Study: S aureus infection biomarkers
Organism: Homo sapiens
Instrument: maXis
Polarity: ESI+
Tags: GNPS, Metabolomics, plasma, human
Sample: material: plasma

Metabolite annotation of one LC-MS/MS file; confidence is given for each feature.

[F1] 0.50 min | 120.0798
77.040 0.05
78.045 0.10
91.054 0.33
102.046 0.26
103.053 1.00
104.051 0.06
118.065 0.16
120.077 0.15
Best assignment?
Composition C8H10N+; not identified further. Confidence 1.00.

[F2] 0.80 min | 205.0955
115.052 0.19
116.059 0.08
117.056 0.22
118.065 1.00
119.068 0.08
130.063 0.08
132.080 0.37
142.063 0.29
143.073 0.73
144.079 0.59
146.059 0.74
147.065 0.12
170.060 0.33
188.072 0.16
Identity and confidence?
Assigned ions: 170.060 C11H8NO+, 146.059 C9H8NO+, 144.079 C10H10N+, 142.063 C10H8N+, 132.080 C9H10N+, 118.065 C8H8N+. Tryptophan, C11H12N2O2, [M+H]+, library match (level 2). SMILES NC(Cc1c[nH]c2ccccc12)C(=O)O

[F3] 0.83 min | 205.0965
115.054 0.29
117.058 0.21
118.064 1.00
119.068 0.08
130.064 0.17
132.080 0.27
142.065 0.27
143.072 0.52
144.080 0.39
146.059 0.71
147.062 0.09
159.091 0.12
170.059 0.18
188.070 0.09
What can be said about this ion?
Neutral formula C11H12N2O2 ([M+H]+); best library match Tryptophan, SMILES NC(Cc1c[nH]c2ccccc12)C(=O)O.

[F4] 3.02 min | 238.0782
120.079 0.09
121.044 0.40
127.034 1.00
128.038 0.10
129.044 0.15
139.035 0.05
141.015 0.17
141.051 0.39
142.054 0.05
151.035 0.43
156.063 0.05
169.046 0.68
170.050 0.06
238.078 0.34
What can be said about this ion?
Likely formula C11H9F2N3O ([M+H]+, ion C11H10F2N3O+). Confidence 0.99.
Candidates for C11H9F2N3O [M+H]+, with the chance of each: 0.38 Fc1ccc(C2(Cn3cncn3)CO2)c(F)c1; 0.62 none of these

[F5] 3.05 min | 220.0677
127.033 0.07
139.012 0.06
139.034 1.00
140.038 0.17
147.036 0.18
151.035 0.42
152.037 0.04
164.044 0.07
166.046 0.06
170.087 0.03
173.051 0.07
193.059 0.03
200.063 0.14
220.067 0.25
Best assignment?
Fragments: 173.051 C10H6FN2+, 166.046 C9H6F2N+, 151.035 C9H5F2+, 147.036 C8H4FN2+, 139.034 C8H5F2+. Composition C11H8F2N3+; not identified further. Confidence 0.92.

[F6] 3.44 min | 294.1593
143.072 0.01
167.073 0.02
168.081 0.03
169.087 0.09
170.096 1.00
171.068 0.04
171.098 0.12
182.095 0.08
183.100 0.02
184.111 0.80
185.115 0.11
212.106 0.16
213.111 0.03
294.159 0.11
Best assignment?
[M+H]+ of ondansetron (C18H19N3O); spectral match. c12c(c3ccccc3n1C)C(=O)C(Cn1ccnc1C)CC2

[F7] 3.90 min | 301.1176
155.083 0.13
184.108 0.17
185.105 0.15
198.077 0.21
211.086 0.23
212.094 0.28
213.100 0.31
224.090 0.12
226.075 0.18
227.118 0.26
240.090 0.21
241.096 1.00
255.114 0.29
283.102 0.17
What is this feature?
Likely formula C16H16N2O4 ([M+H]+, ion C16H17N2O4+). Confidence 0.91.

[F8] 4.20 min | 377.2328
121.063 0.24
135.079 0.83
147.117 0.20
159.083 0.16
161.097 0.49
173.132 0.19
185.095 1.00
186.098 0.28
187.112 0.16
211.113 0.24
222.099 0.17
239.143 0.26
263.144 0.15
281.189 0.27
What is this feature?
Likely formula C22H32O5 ([M+H]+, ion C22H33O5+). Confidence 0.92.
Candidates for C22H32O5 [M+H]+, with the chance of each: 0.47 CC1CC2C(C(O)CC3(C)C2CCC3(O)C(O)CO)C2(C)C=CC(=O)C=C12; 0.07 CC1CC2C(C)CCC(O)(C(=O)CO)CCC(O)C2C2(C)C=CC(=O)C=C12; 0.46 none of these

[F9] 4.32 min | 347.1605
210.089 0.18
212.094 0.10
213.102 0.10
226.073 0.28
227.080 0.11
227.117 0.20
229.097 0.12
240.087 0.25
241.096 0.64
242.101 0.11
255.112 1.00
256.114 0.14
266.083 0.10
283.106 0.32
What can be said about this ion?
Likely formula C18H22N2O5 ([M+H]+, ion C18H23N2O5+). Confidence 0.93.

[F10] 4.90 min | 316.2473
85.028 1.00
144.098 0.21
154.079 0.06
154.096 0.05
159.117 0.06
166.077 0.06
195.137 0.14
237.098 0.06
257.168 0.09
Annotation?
Main product ions: 159.117 C12H15+, 85.028 C4H5O2+. Composition C17H34NO4+; not identified further. Confidence 0.99.

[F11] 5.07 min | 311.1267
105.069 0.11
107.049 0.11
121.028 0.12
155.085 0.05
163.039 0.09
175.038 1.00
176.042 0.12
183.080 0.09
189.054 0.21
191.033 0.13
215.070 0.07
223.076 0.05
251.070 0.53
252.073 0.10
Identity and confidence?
Composition C19H19O4+; not identified further. Confidence 1.00.

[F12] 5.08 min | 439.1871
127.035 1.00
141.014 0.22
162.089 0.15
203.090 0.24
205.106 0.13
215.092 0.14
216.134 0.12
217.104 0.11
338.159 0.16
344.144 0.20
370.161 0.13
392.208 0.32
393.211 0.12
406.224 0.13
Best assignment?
No annotation.

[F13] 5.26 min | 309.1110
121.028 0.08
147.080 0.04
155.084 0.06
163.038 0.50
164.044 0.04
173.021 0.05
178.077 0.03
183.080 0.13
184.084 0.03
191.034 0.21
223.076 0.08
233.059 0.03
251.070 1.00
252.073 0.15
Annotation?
Likely formula C19H16O4 ([M+H]+, ion C19H17O4+). Confidence 1.00.

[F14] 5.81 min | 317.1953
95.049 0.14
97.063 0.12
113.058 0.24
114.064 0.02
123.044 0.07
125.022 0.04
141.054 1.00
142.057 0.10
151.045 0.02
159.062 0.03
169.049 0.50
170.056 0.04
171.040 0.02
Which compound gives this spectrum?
Fragment formulas: 169.049 C8H9O4+, 141.054 C7H9O3+. Likely formula C16H28O6 ([M+H]+, ion C16H29O6+). Confidence 0.98.

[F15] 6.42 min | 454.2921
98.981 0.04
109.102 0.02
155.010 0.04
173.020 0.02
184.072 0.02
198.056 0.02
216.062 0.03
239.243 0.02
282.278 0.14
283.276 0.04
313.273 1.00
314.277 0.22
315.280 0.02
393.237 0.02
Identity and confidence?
Fragments are those of a lysophosphatidylethanolamine. Mass fits LPE 16:0, C21H44NO7P, as [M+H]+.

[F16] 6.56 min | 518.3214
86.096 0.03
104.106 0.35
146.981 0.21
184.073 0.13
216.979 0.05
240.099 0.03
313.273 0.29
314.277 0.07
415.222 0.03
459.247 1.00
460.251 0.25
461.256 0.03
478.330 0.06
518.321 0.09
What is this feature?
Main product ions: 459.247 C21H41NaO7P+, 313.273 C19H37O3+, 146.981 C2H5NaO4P+, 104.106 C5H14NO+. Level 3: C24H50NO7P | [M+Na]+ | LPC 16:0 or isomer.

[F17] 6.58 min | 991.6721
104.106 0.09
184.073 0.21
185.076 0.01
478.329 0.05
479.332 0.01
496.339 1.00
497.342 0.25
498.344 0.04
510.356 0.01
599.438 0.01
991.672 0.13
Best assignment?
Composition C48H101N2O14P2+; not identified further. Confidence 0.98.

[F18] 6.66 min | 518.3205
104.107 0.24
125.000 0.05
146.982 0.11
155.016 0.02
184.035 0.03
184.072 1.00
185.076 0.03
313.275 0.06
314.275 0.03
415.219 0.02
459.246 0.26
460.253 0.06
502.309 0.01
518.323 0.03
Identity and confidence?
Composition C24H50NNaO7P+; not identified further. Confidence 1.00.

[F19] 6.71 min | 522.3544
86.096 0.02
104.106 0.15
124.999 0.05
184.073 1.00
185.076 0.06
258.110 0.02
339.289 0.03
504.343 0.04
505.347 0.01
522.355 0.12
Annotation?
Lipid: LPC 18:1 (C26H52NO7P, [M+H]+).

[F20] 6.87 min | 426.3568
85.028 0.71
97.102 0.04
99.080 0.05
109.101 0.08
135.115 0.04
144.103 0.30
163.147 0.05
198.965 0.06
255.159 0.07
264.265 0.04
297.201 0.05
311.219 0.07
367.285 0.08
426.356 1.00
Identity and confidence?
[M+H]+ of CAR 18:1, C25H47NO4 (rule-based lipid annotation).
